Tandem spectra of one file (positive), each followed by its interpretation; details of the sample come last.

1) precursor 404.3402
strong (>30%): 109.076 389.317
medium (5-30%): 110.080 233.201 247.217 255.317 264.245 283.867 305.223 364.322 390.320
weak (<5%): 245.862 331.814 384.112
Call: Unknown. Retention time: 7.7 min.

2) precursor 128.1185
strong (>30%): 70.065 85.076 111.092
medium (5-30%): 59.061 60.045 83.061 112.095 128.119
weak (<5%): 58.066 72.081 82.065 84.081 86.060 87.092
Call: The ion is C6H14N3+. Retention time: 7.2 min.
Assigned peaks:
- m/z 59.061 C2H7N2+ loss of C4H7N
- m/z 70.065 C4H8N+ loss of C2H6N2
- m/z 82.065 C5H8N+ loss of CH6N2
- m/z 83.061 C4H7N2+ loss of C2H7N
- m/z 85.076 C4H9N2+ loss of C2H5N
- m/z 111.092 C6H11N2+ loss of NH3
- m/z 128.119 C6H14N3+ precursor
Ranked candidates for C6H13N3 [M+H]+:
- 2-(2-methyl-4,5-dihydroimidazol-1-yl)ethanamine, CC1=NCCN1CCN 0.10
- something else 0.90

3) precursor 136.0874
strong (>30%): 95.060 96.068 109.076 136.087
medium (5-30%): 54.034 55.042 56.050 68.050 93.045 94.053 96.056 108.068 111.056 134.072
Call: The ion is C7H10N3+. Retention time: 7.7 min.
Assigned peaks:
- m/z 54.034 C3H4N+ loss of C4H6N2
- m/z 56.050 C3H6N+ loss of C4H4N2
- m/z 68.050 C4H6N+ loss of C3H4N2
- m/z 93.045 C5H5N2+ loss of C2H5N
- m/z 94.053 C5H6N2+•
- m/z 95.060 C5H7N2+ loss of C2H3N
- m/z 96.056 C4H6N3+ loss of C3H4
- m/z 108.068 C6H8N2+•
- m/z 109.076 C6H9N2+ loss of HCN
- m/z 136.087 C7H10N3+ precursor

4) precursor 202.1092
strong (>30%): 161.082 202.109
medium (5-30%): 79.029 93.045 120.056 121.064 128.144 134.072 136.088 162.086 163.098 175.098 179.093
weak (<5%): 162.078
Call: The ion is C10H12N5+. Retention time: 7.4 min.
Assigned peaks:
- m/z 79.029 C4H3N2+
- m/z 93.045 C5H5N2+
- m/z 120.056 C6H6N3+ loss of C4H6N2
- m/z 134.072 C7H8N3+ loss of C3H4N2
- m/z 136.088 C7H10N3+ loss of C3H2N2
- m/z 161.082 C8H9N4+ loss of C2H3N
- m/z 162.078 C7H8N5+ loss of C3H4
- m/z 163.098 C8H11N4+ loss of C2HN
- m/z 175.098 C9H11N4+ loss of HCN
- m/z 202.109 C10H12N5+ precursor

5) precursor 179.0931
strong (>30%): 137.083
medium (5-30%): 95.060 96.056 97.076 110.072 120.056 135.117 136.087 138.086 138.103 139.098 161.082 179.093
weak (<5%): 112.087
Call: The ion is C8H11N4O+. Retention time: 7.3 min.
Assigned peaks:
- m/z 95.060 C5H7N2+ loss of C3H4N2O
- m/z 96.056 C4H6N3+ loss of C4H5NO
- m/z 97.076 C5H9N2+ loss of C3H2N2O
- m/z 110.072 C5H8N3+ loss of C3H3NO
- m/z 112.087 C5H10N3+ loss of C3HNO
- m/z 120.056 C6H6N3+ loss of C2H5NO
- m/z 136.087 C7H10N3+ loss of HNCO
- m/z 137.083 C6H9N4+ loss of C2H2O
- m/z 161.082 C8H9N4+ loss of H2O
- m/z 179.093 C8H11N4O+ precursor

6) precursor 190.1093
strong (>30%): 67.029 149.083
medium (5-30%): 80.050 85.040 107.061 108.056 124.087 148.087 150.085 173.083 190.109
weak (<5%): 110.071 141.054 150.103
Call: The ion is C9H12N5+. Retention time: 7.5 min.
Assigned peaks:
- m/z 67.029 C3H3N2+
- m/z 80.050 C5H6N+
- m/z 107.061 C6H7N2+ loss of C3H5N3
- m/z 108.056 C5H6N3+ loss of C4H6N2
- m/z 110.071 C5H8N3+ loss of C4H4N2
- m/z 124.087 C6H10N3+ loss of C3H2N2
- m/z 148.087 C8H10N3+ loss of CH2N2
- m/z 149.083 C7H9N4+ loss of C2H3N
- m/z 150.103 C8H12N3+ loss of CN2
- m/z 173.083 C9H9N4+ loss of NH3
- m/z 190.109 C9H12N5+ precursor

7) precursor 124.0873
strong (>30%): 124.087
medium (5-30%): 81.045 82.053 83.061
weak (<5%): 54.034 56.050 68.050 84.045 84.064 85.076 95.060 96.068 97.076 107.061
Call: The ion is C6H10N3+. Retention time: 7.4 min.
Assigned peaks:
- m/z 54.034 C3H4N+ loss of C3H6N2
- m/z 56.050 C3H6N+ loss of C3H4N2
- m/z 68.050 C4H6N+ loss of C2H4N2
- m/z 81.045 C4H5N2+ loss of C2H5N
- m/z 83.061 C4H7N2+ loss of C2H3N
- m/z 95.060 C5H7N2+ loss of CH3N
- m/z 97.076 C5H9N2+ loss of HCN
- m/z 107.061 C6H7N2+ loss of NH3
- m/z 124.087 C6H10N3+ precursor

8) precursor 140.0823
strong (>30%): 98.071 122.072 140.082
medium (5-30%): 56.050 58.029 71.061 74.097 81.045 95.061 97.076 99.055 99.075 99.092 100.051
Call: Likely formula C6H9N3O ([M+H]+, ion C6H10N3O+). Likely class: Organonitrogen compounds. Retention time: 7.5 min.
Assigned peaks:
- m/z 56.050 C3H6N+ loss of C3H4N2O
- m/z 58.029 C2H4NO+ loss of C4H6N2
- m/z 71.061 C3H7N2+ loss of C3H3NO
- m/z 81.045 C4H5N2+ loss of C2H5NO
- m/z 95.061 C5H7N2+ loss of CH3NO
- m/z 97.076 C5H9N2+ loss of HNCO
- m/z 98.071 C4H8N3+ loss of C2H2O
- m/z 99.055 C4H7N2O+ loss of C2H3N
- m/z 100.051 C3H6N3O+ loss of C3H4
- m/z 122.072 C6H8N3+ loss of H2O
- m/z 140.082 C6H10N3O+ precursor

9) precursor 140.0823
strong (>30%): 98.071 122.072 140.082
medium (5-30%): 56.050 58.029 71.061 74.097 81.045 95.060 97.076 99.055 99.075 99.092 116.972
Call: The ion is C6H10N3O+. Retention time: 7.3 min.
Assigned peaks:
- m/z 56.050 C3H6N+ loss of C3H4N2O
- m/z 58.029 C2H4NO+ loss of C4H6N2
- m/z 71.061 C3H7N2+ loss of C3H3NO
- m/z 81.045 C4H5N2+ loss of C2H5NO
- m/z 95.060 C5H7N2+ loss of CH3NO
- m/z 97.076 C5H9N2+ loss of HNCO
- m/z 98.071 C4H8N3+ loss of C2H2O
- m/z 99.055 C4H7N2O+ loss of C2H3N
- m/z 122.072 C6H8N3+ loss of H2O
- m/z 140.082 C6H10N3O+ precursor

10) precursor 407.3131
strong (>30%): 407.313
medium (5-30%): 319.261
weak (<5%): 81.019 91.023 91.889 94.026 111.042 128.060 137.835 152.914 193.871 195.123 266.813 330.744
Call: No annotation. Retention time: 7.6 min.

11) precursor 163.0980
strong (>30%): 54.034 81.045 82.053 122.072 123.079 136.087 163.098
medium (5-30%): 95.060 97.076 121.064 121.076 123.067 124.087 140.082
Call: The ion is C8H11N4+. Retention time: 7.3 min.
Assigned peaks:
- m/z 54.034 C3H4N+
- m/z 81.045 C4H5N2+ loss of C4H6N2
- m/z 95.060 C5H7N2+ loss of C3H4N2
- m/z 97.076 C5H9N2+ loss of C3H2N2
- m/z 121.064 C6H7N3+•
- m/z 121.076 C7H9N2+ loss of CH2N2
- m/z 122.072 C6H8N3+ loss of C2H3N
- m/z 123.067 C5H7N4+ loss of C3H4
- m/z 123.079 C6H9N3+•
- m/z 124.087 C6H10N3+ loss of C2HN
- m/z 136.087 C7H10N3+ loss of HCN
- m/z 163.098 C8H11N4+ precursor

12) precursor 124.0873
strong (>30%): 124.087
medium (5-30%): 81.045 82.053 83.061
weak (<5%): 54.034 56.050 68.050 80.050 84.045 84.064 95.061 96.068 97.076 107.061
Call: The ion is C6H10N3+. Retention time: 7.3 min.
Assigned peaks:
- m/z 54.034 C3H4N+ loss of C3H6N2
- m/z 56.050 C3H6N+ loss of C3H4N2
- m/z 68.050 C4H6N+ loss of C2H4N2
- m/z 81.045 C4H5N2+ loss of C2H5N
- m/z 83.061 C4H7N2+ loss of C2H3N
- m/z 95.061 C5H7N2+ loss of CH3N
- m/z 97.076 C5H9N2+ loss of HCN
- m/z 107.061 C6H7N2+ loss of NH3
- m/z 124.087 C6H10N3+ precursor

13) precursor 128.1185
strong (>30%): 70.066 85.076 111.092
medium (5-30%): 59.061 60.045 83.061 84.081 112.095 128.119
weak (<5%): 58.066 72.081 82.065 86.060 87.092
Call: The ion is C6H14N3+. Retention time: 7.6 min.
Assigned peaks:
- m/z 59.061 C2H7N2+ loss of C4H7N
- m/z 70.066 C4H8N+ loss of C2H6N2
- m/z 72.081 C4H10N+ loss of C2H4N2
- m/z 83.061 C4H7N2+ loss of C2H7N
- m/z 84.081 C5H10N+ loss of CH4N2
- m/z 85.076 C4H9N2+ loss of C2H5N
- m/z 111.092 C6H11N2+ loss of NH3
- m/z 128.119 C6H14N3+ precursor
Ranked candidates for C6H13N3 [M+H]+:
- 2-(2-methyl-4,5-dihydroimidazol-1-yl)ethanamine, CC1=NCCN1CCN 0.10
- something else 0.90

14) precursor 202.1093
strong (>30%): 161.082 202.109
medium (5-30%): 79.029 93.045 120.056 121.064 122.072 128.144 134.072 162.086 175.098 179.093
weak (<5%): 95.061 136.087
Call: The ion is C10H12N5+. Retention time: 7.5 min.
Assigned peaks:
- m/z 79.029 C4H3N2+
- m/z 93.045 C5H5N2+
- m/z 120.056 C6H6N3+ loss of C4H6N2
- m/z 122.072 C6H8N3+ loss of C4H4N2
- m/z 134.072 C7H8N3+ loss of C3H4N2
- m/z 136.087 C7H10N3+ loss of C3H2N2
- m/z 161.082 C8H9N4+ loss of C2H3N
- m/z 175.098 C9H11N4+ loss of HCN
- m/z 202.109 C10H12N5+ precursor

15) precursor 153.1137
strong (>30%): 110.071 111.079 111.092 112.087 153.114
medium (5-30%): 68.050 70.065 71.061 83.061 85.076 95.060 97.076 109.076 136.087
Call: The ion is C7H13N4+. Retention time: 7.3 min.
Assigned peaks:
- m/z 68.050 C4H6N+ loss of C3H7N3
- m/z 70.065 C4H8N+ loss of C3H5N3
- m/z 71.061 C3H7N2+ loss of C4H6N2
- m/z 83.061 C4H7N2+ loss of C3H6N2
- m/z 85.076 C4H9N2+ loss of C3H4N2
- m/z 95.060 C5H7N2+ loss of C2H6N2
- m/z 97.076 C5H9N2+ loss of C2H4N2
- m/z 109.076 C6H9N2+ loss of CH4N2
- m/z 110.071 C5H8N3+ loss of C2H5N
- m/z 111.092 C6H11N2+ loss of CH2N2
- m/z 112.087 C5H10N3+ loss of C2H3N
- m/z 136.087 C7H10N3+ loss of NH3
- m/z 153.114 C7H13N4+ precursor

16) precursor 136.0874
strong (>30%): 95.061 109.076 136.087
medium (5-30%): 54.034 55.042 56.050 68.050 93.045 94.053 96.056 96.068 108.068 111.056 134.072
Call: The ion is C7H10N3+. Retention time: 7.5 min.
Assigned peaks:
- m/z 54.034 C3H4N+ loss of C4H6N2
- m/z 56.050 C3H6N+ loss of C4H4N2
- m/z 68.050 C4H6N+ loss of C3H4N2
- m/z 93.045 C5H5N2+ loss of C2H5N
- m/z 94.053 C5H6N2+•
- m/z 95.061 C5H7N2+ loss of C2H3N
- m/z 96.056 C4H6N3+ loss of C3H4
- m/z 108.068 C6H8N2+•
- m/z 109.076 C6H9N2+ loss of HCN
- m/z 136.087 C7H10N3+ precursor

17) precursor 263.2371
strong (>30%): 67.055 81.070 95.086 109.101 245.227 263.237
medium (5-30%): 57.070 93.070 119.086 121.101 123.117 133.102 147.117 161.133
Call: The ion is C18H31O+. Likely class: Fatty Acyls. Retention time: 7.4 min.
Assigned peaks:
- m/z 57.070 C4H9+
- m/z 67.055 C5H7+
- m/z 81.070 C6H9+
- m/z 93.070 C7H9+
- m/z 95.086 C7H11+
- m/z 109.101 C8H13+
- m/z 119.086 C9H11+
- m/z 121.101 C9H13+
- m/z 123.117 C9H15+
- m/z 133.102 C10H13+
- m/z 147.117 C11H15+
- m/z 161.133 C12H17+
- m/z 245.227 C18H29+ loss of H2O
- m/z 263.237 C18H31O+ precursor

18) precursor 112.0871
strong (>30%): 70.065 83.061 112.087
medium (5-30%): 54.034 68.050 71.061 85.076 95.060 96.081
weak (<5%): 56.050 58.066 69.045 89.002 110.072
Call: The ion is C5H10N3+. Retention time: 7.3 min.
Assigned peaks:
- m/z 54.034 C3H4N+ loss of C2H6N2
- m/z 56.050 C3H6N+ loss of C2H4N2
- m/z 58.066 C3H8N+ loss of C2H2N2
- m/z 68.050 C4H6N+ loss of CH4N2
- m/z 69.045 C3H5N2+ loss of C2H5N
- m/z 70.065 C4H8N+ loss of CH2N2
- m/z 71.061 C3H7N2+ loss of C2H3N
- m/z 83.061 C4H7N2+ loss of CH3N
- m/z 85.076 C4H9N2+ loss of HCN
- m/z 95.060 C5H7N2+ loss of NH3
- m/z 112.087 C5H10N3+ precursor

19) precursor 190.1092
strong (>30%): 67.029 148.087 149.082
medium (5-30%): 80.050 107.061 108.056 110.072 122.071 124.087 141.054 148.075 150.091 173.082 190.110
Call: The ion is C9H12N5+. Retention time: 7.3 min.
Assigned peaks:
- m/z 67.029 C3H3N2+
- m/z 80.050 C5H6N+
- m/z 107.061 C6H7N2+ loss of C3H5N3
- m/z 108.056 C5H6N3+ loss of C4H6N2
- m/z 110.072 C5H8N3+ loss of C4H4N2
- m/z 122.071 C6H8N3+ loss of C3H4N2
- m/z 124.087 C6H10N3+ loss of C3H2N2
- m/z 148.087 C8H10N3+ loss of CH2N2
- m/z 149.082 C7H9N4+ loss of C2H3N
- m/z 173.082 C9H9N4+ loss of NH3
- m/z 190.110 C9H12N5+ precursor

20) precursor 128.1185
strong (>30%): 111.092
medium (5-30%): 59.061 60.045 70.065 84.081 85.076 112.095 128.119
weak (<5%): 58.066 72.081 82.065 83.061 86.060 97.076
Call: The ion is C6H14N3+. Retention time: 7.8 min.
Assigned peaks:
- m/z 59.061 C2H7N2+ loss of C4H7N
- m/z 70.065 C4H8N+ loss of C2H6N2
- m/z 83.061 C4H7N2+ loss of C2H7N
- m/z 84.081 C5H10N+ loss of CH4N2
- m/z 85.076 C4H9N2+ loss of C2H5N
- m/z 111.092 C6H11N2+ loss of NH3
- m/z 128.119 C6H14N3+ precursor
Ranked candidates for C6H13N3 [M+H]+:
- 2-(2-methyl-4,5-dihydroimidazol-1-yl)ethanamine, CC1=NCCN1CCN 0.10
- something else 0.90

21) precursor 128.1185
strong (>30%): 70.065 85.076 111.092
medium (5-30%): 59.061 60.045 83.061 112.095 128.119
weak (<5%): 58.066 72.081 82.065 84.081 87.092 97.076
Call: The ion is C6H14N3+. Retention time: 7.4 min.
Assigned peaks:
- m/z 59.061 C2H7N2+ loss of C4H7N
- m/z 70.065 C4H8N+ loss of C2H6N2
- m/z 83.061 C4H7N2+ loss of C2H7N
- m/z 85.076 C4H9N2+ loss of C2H5N
- m/z 111.092 C6H11N2+ loss of NH3
- m/z 128.119 C6H14N3+ precursor
Ranked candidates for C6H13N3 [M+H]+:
- 2-(2-methyl-4,5-dihydroimidazol-1-yl)ethanamine, CC1=NCCN1CCN 0.10
- something else 0.90

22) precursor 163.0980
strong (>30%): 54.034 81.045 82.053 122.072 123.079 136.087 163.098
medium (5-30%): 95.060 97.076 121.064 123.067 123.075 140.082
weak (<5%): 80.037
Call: The ion is C8H11N4+. Retention time: 7.5 min.
Assigned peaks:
- m/z 54.034 C3H4N+
- m/z 81.045 C4H5N2+ loss of C4H6N2
- m/z 95.060 C5H7N2+ loss of C3H4N2
- m/z 97.076 C5H9N2+ loss of C3H2N2
- m/z 121.064 C6H7N3+•
- m/z 122.072 C6H8N3+ loss of C2H3N
- m/z 123.067 C5H7N4+ loss of C3H4
- m/z 123.079 C6H9N3+•
- m/z 136.087 C7H10N3+ loss of HCN
- m/z 163.098 C8H11N4+ precursor

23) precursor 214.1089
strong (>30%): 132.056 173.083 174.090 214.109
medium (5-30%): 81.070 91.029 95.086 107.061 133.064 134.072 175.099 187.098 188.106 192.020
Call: The ion is C11H12N5+. Retention time: 7.5 min.
Assigned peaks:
- m/z 81.070 C6H9+
- m/z 91.029 C5H3N2+
- m/z 107.061 C6H7N2+
- m/z 132.056 C7H6N3+ loss of C4H6N2
- m/z 133.064 C7H7N3+•
- m/z 134.072 C7H8N3+ loss of C4H4N2
- m/z 173.083 C9H9N4+ loss of C2H3N
- m/z 174.090 C9H10N4+•
- m/z 175.099 C9H11N4+ loss of C2HN
- m/z 187.098 C10H11N4+ loss of HCN
- m/z 188.106 C10H12N4+•
- m/z 214.109 C11H12N5+ precursor

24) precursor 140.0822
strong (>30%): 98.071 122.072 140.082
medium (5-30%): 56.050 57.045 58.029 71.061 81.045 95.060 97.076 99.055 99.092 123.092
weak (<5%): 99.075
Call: Likely formula C6H9N3O ([M+H]+, ion C6H10N3O+). Retention time: 7.6 min.
Assigned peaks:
- m/z 56.050 C3H6N+ loss of C3H4N2O
- m/z 57.045 C2H5N2+ loss of C4H5NO
- m/z 58.029 C2H4NO+ loss of C4H6N2
- m/z 71.061 C3H7N2+ loss of C3H3NO
- m/z 81.045 C4H5N2+ loss of C2H5NO
- m/z 95.060 C5H7N2+ loss of CH3NO
- m/z 97.076 C5H9N2+ loss of HNCO
- m/z 98.071 C4H8N3+ loss of C2H2O
- m/z 99.055 C4H7N2O+ loss of C2H3N
- m/z 122.072 C6H8N3+ loss of H2O
- m/z 140.082 C6H10N3O+ precursor

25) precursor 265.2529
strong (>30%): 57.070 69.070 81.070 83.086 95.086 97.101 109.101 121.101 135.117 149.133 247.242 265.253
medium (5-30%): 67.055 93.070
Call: The ion is C18H33O+. Likely class: Fatty Acyls. Retention time: 7.7 min.
Assigned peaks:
- m/z 57.070 C4H9+
- m/z 67.055 C5H7+
- m/z 69.070 C5H9+
- m/z 81.070 C6H9+
- m/z 83.086 C6H11+
- m/z 93.070 C7H9+
- m/z 95.086 C7H11+
- m/z 97.101 C7H13+
- m/z 109.101 C8H13+
- m/z 121.101 C9H13+
- m/z 135.117 C10H15+
- m/z 149.133 C11H17+
- m/z 247.242 C18H31+ loss of H2O
- m/z 265.253 C18H33O+ precursor

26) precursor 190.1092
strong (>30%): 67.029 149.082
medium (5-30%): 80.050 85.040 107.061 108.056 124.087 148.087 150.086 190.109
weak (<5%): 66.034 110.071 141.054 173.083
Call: The ion is C9H12N5+. Retention time: 7.7 min.
Assigned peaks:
- m/z 66.034 C4H4N+
- m/z 67.029 C3H3N2+
- m/z 80.050 C5H6N+
- m/z 107.061 C6H7N2+ loss of C3H5N3
- m/z 108.056 C5H6N3+ loss of C4H6N2
- m/z 124.087 C6H10N3+ loss of C3H2N2
- m/z 148.087 C8H10N3+ loss of CH2N2
- m/z 149.082 C7H9N4+ loss of C2H3N
- m/z 190.109 C9H12N5+ precursor

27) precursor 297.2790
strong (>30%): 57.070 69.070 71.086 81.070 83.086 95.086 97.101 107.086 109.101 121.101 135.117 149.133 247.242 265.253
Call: The ion is C19H37O2+. Likely class: Fatty Acyls. Retention time: 7.6 min.
Assigned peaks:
- m/z 57.070 C4H9+
- m/z 69.070 C5H9+
- m/z 71.086 C5H11+
- m/z 81.070 C6H9+
- m/z 83.086 C6H11+
- m/z 95.086 C7H11+
- m/z 97.101 C7H13+
- m/z 107.086 C8H11+
- m/z 109.101 C8H13+
- m/z 121.101 C9H13+
- m/z 135.117 C10H15+
- m/z 149.133 C11H17+
- m/z 247.242 C18H31+ loss of CH6O2
- m/z 265.253 C18H33O+ loss of CH4O

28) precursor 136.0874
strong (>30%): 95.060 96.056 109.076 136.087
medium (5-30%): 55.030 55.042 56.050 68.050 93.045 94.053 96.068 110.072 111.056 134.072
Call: The ion is C7H10N3+. Retention time: 7.4 min.
Assigned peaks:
- m/z 55.030 C2H3N2+ loss of C5H7N
- m/z 56.050 C3H6N+ loss of C4H4N2
- m/z 68.050 C4H6N+ loss of C3H4N2
- m/z 93.045 C5H5N2+ loss of C2H5N
- m/z 94.053 C5H6N2+•
- m/z 95.060 C5H7N2+ loss of C2H3N
- m/z 96.056 C4H6N3+ loss of C3H4
- m/z 109.076 C6H9N2+ loss of HCN
- m/z 110.072 C5H8N3+ loss of C2H2
- m/z 136.087 C7H10N3+ precursor

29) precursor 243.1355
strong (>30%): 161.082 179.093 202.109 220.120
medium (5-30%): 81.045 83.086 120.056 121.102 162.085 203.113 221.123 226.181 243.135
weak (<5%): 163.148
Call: The ion is C12H15N6+. Another ion of the same compound would help confirm this. Retention time: 7.7 min.
Assigned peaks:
- m/z 81.045 C4H5N2+
- m/z 83.086 C6H11+
- m/z 120.056 C6H6N3+
- m/z 161.082 C8H9N4+ loss of C4H6N2
- m/z 202.109 C10H12N5+ loss of C2H3N
- m/z 243.135 C12H15N6+ precursor

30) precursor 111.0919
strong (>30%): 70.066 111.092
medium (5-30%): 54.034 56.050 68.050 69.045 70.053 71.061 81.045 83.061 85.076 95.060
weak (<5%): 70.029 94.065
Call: The ion is C6H11N2+. Retention time: 7.7 min.
Assigned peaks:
- m/z 54.034 C3H4N+ loss of C3H7N
- m/z 56.050 C3H6N+ loss of C3H5N
- m/z 68.050 C4H6N+ loss of C2H5N
- m/z 69.045 C3H5N2+ loss of C3H6
- m/z 70.066 C4H8N+ loss of C2H3N
- m/z 71.061 C3H7N2+ loss of C3H4
- m/z 81.045 C4H5N2+ loss of C2H6
- m/z 83.061 C4H7N2+ loss of C2H4
- m/z 85.076 C4H9N2+ loss of C2H2
- m/z 94.065 C6H8N+ loss of NH3
- m/z 95.060 C5H7N2+ loss of CH4
- m/z 111.092 C6H11N2+ precursor

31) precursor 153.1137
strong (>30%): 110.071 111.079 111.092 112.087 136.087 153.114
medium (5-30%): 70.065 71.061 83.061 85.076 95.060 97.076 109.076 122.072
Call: The ion is C7H13N4+. Retention time: 7.5 min.
Assigned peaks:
- m/z 70.065 C4H8N+ loss of C3H5N3
- m/z 71.061 C3H7N2+ loss of C4H6N2
- m/z 83.061 C4H7N2+ loss of C3H6N2
- m/z 85.076 C4H9N2+ loss of C3H4N2
- m/z 95.060 C5H7N2+ loss of C2H6N2
- m/z 97.076 C5H9N2+ loss of C2H4N2
- m/z 109.076 C6H9N2+ loss of CH4N2
- m/z 110.071 C5H8N3+ loss of C2H5N
- m/z 111.092 C6H11N2+ loss of CH2N2
- m/z 112.087 C5H10N3+ loss of C2H3N
- m/z 122.072 C6H8N3+ loss of CH5N
- m/z 136.087 C7H10N3+ loss of NH3
- m/z 153.114 C7H13N4+ precursor

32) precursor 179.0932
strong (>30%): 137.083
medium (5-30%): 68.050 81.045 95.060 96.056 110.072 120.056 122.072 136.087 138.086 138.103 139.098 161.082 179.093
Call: The ion is C8H11N4O+. Retention time: 7.7 min.
Assigned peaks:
- m/z 68.050 C4H6N+
- m/z 81.045 C4H5N2+ loss of C4H6N2O
- m/z 95.060 C5H7N2+ loss of C3H4N2O
- m/z 96.056 C4H6N3+ loss of C4H5NO
- m/z 110.072 C5H8N3+ loss of C3H3NO
- m/z 120.056 C6H6N3+ loss of C2H5NO
- m/z 122.072 C6H8N3+ loss of C2H3NO
- m/z 136.087 C7H10N3+ loss of HNCO
- m/z 137.083 C6H9N4+ loss of C2H2O
- m/z 161.082 C8H9N4+ loss of H2O
- m/z 179.093 C8H11N4O+ precursor

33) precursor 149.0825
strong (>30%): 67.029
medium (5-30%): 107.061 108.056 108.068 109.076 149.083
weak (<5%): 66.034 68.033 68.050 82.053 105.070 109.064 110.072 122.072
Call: The ion is C7H9N4+. Retention time: 7.3 min.
Assigned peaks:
- m/z 66.034 C4H4N+ loss of C3H5N3
- m/z 67.029 C3H3N2+ loss of C4H6N2
- m/z 107.061 C6H7N2+ loss of CH2N2
- m/z 108.056 C5H6N3+ loss of C2H3N
- m/z 108.068 C6H8N2+•
- m/z 109.076 C6H9N2+ loss of CN2
- m/z 122.072 C6H8N3+ loss of HCN
- m/z 149.083 C7H9N4+ precursor

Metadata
Sample origin: Homo sapiens
MS platform: Q Exactive
Preparation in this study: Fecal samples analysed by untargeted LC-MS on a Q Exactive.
Material: feces
Clinical group: inflammatory bowel disease
Project: IBD Stool Samples Metabolomics
